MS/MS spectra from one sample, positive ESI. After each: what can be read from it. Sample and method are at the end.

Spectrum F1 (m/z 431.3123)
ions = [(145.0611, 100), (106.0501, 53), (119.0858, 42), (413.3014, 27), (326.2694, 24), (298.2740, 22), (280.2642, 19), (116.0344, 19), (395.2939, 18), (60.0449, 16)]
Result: Ion C22H43N2O6+, likely [M+H]+ of C22H42N2O6; structure open. Estimated probability 0.95. Observed at 321 s.
Peak formulas, by exact mass: 60.0449: C2H6NO+; 106.0501: C3H8NO3+; 116.0344: C4H6NO3+; 119.0858: C9H11+; 145.0611: C5H9N2O3+; 280.2642: C18H34NO+; 298.2740: C18H36NO2+; 326.2694: C19H36NO3+; 413.3014: C22H41N2O5+ (H2O lost)
Candidates for C22H42N2O6 [M+H]+, with the chance of each: N-3-hydroxy-13-methyl-hexadecanoyl glycyl-serine, CC(C)CCCCCCCCCCCC(O)CC(=O)NCC(=O)NC(CO)C(=O)O, p=0.30; CCCCCCCCCCCCCCC(O)CC(=O)NCC(=O)NC(CO)C(=O)O (in silico), p=0.03; CCCC(C)CCCCCCCCCC(O)CC(=O)NCC(=O)NC(CO)C(=O)O, p=0.03; not listed, p=0.64

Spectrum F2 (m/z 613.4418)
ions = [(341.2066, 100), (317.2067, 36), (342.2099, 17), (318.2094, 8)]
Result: Unknown. Observed at 320 s.

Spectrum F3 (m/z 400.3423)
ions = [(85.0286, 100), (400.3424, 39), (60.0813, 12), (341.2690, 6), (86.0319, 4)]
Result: Composition C23H46NO4+; not identified further. Estimated probability 1.00. Observed at 319 s.
Peak formulas, by exact mass: 60.0813: C3H10N+; 85.0286: C4H5O2+; 341.2690: C20H37O4+ (C3H9N lost); 400.3424: C23H46NO4+ (precursor)

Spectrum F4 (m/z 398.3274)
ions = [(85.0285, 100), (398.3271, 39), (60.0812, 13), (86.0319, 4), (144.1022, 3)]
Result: CAR 16:1, C23H43NO4, [M+H]+; acylcarnitine by its class-specific fragments. Observed at 301 s.
Peak formulas, by exact mass: 60.0812: C3H10N+; 85.0285: C4H5O2+; 398.3271: C23H44NO4+ (precursor)

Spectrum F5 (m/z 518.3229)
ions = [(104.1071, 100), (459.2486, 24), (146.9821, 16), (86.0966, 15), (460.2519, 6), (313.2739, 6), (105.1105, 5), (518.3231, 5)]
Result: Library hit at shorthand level: LPC 16:0 | C24H50NO7P | [M+Na]+. Observed at 315 s.
Peak formulas, by exact mass: 86.0966: C5H12N+; 104.1071: C5H14NO+; 146.9821: C2H5NaO4P+; 313.2739: C19H37O3+; 459.2486: C21H41NaO7P+ (C3H9N lost); 518.3231: C24H50NNaO7P+ (precursor)

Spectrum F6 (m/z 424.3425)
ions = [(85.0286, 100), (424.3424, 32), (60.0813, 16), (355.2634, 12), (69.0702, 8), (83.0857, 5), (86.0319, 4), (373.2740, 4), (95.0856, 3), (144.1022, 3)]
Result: Composition C25H46NO4+; not identified further. Estimated probability 1.00. Observed at 309 s.
Peak formulas, by exact mass: 60.0813: C3H10N+; 69.0702: C5H9+; 83.0857: C6H11+; 85.0286: C4H5O2+; 424.3424: C25H46NO4+ (precursor)

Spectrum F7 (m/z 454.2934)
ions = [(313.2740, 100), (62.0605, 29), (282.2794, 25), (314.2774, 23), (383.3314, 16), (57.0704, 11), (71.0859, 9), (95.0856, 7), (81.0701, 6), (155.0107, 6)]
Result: LPE 16:0, C21H44NO7P, [M+H]+; lysophosphatidylethanolamine by its class-specific fragments. Branching and the place of the chain on the backbone are not determined. Observed at 313 s.
Peak formulas, by exact mass: 57.0704: C4H9+; 62.0605: C2H8NO+; 71.0859: C5H11+; 81.0701: C6H9+; 95.0856: C7H11+; 155.0107: C3H8O5P+; 282.2794: C18H36NO+; 313.2740: C19H37O3+

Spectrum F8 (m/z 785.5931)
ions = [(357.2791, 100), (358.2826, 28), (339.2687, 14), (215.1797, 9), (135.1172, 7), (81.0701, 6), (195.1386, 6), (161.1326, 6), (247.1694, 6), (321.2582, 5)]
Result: Composition C48H81O8+; not identified further. Likely class: Steroids and steroid derivatives. Estimated probability 1.00. Observed at 302 s.
Peak formulas, by exact mass: 81.0701: C6H9+; 135.1172: C10H15+; 161.1326: C12H17+; 195.1386: C12H19O2+; 215.1797: C16H23+; 247.1694: C16H23O2+; 321.2582: C24H33+; 339.2687: C24H35O+; 357.2791: C24H37O2+
Candidates for C24H40O4 [2M+H]+, with the chance of each: Deoxycholic acid, CC(CCC(=O)O)C1CCC2C3CCC4CC(O)CCC4(C)C3CC(O)C12C, p=0.30; ChenoDeoxyCholic acid, CC(CCC(=O)O)C1CCC2C3C(O)CC4CC(O)CCC4(C)C3CCC12C, p=0.13; Hyodeoxycholic acid, CC(CCC(=O)O)C1CCC2C3CC(O)C4CC(O)CCC4(C)C3CCC12C, p=0.05; CC(CCC(=O)O)C1CCC2C3CCC4CC(O)CCC4(C)C3C(O)CC12C, p=0.04; 1beta,3alpha-Dihydroxy-5beta-cholan-24-oic Acid, CC(CCC(=O)O)C1CCC2C3CCC4CC(O)CC(O)C4(C)C3CCC12C, p=0.03; not listed, p=0.45

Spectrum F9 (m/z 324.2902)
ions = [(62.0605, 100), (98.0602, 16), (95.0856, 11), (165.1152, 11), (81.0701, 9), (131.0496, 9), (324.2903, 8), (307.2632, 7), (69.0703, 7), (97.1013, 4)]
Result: Fragments are those of a N-acylethanolamine. Mass fits NAE 18:2, C20H37NO2, as [M+H]+. The chain is known only by its carbons and double bonds. Observed at 304 s.
Peak formulas, by exact mass: 62.0605: C2H8NO+; 69.0703: C5H9+; 81.0701: C6H9+; 95.0856: C7H11+; 97.1013: C7H13+; 98.0602: C5H8NO+; 165.1152: C10H15NO+•; 307.2632: C20H35O2+ (NH3 lost); 324.2903: C20H38NO2+ (precursor)

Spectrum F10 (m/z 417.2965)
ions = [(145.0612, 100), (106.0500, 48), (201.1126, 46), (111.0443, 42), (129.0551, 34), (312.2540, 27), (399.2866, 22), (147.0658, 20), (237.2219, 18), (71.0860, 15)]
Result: Ion C21H41N2O6+, likely [M+H]+ of C21H40N2O6; structure open. Estimated probability 0.96. Observed at 309 s.
Peak formulas, by exact mass: 71.0860: C5H11+; 106.0500: C3H8NO3+; 111.0443: C6H7O2+; 129.0551: C6H9O3+; 145.0612: C5H9N2O3+; 201.1126: C10H17O4+; 237.2219: C16H29O+; 312.2540: C18H34NO3+; 399.2866: C21H39N2O5+ (H2O lost)
Candidates for C21H40N2O6 [M+H]+, with the chance of each: CCCCCCCCCCCCCC(O)CC(=O)NCC(=O)NC(CO)C(=O)O (in silico), p=0.12; CC(C)CCCCCCCCCCC(O)CC(=O)NCC(=O)NC(CO)C(=O)O (in silico), p=0.05; not listed, p=0.83

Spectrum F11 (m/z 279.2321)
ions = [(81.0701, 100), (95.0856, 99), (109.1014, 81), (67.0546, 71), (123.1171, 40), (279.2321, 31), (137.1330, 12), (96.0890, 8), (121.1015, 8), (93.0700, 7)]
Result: Composition C18H31O2+; not identified further. Estimated probability 1.00. Observed at 318 s.
Peak formulas, by exact mass: 67.0546: C5H7+; 81.0701: C6H9+; 93.0700: C7H9+; 95.0856: C7H11+; 109.1014: C8H13+; 121.1015: C9H13+; 123.1171: C9H15+; 137.1330: C10H17+; 279.2321: C18H31O2+ (precursor)

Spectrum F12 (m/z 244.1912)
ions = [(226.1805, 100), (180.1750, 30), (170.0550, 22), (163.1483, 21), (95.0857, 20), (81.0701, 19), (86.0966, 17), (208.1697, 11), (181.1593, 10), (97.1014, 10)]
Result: Ion C13H26NO3+, likely [M+H]+ of C13H25NO3; structure open. Estimated probability 0.93. Observed at 312 s.
Peak formulas, by exact mass: 81.0701: C6H9+; 86.0966: C5H12N+; 95.0857: C7H11+; 97.1014: C7H13+; 163.1483: C12H19+ (CH7NO3 lost); 180.1750: C12H22N+ (CH2O2 + H2O lost); 181.1593: C12H21O+ (CH5NO2 lost); 208.1697: C13H22NO+ (2 H2O lost); 226.1805: C13H24NO2+ (H2O lost)
Candidates for C13H25NO3 [M+H]+, with the chance of each: 13-amino-13-oxotridecanoic acid, NC(=O)CCCCCCCCCCCC(=O)O (in silico), p=0.21; not listed, p=0.79

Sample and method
Organism: Homo sapiens
Instrument: Q Exactive
Preparation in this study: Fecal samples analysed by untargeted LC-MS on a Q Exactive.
Material: feces
Clinical group: inflammatory bowel disease
Dataset: IBD Stool Samples Metabolomics
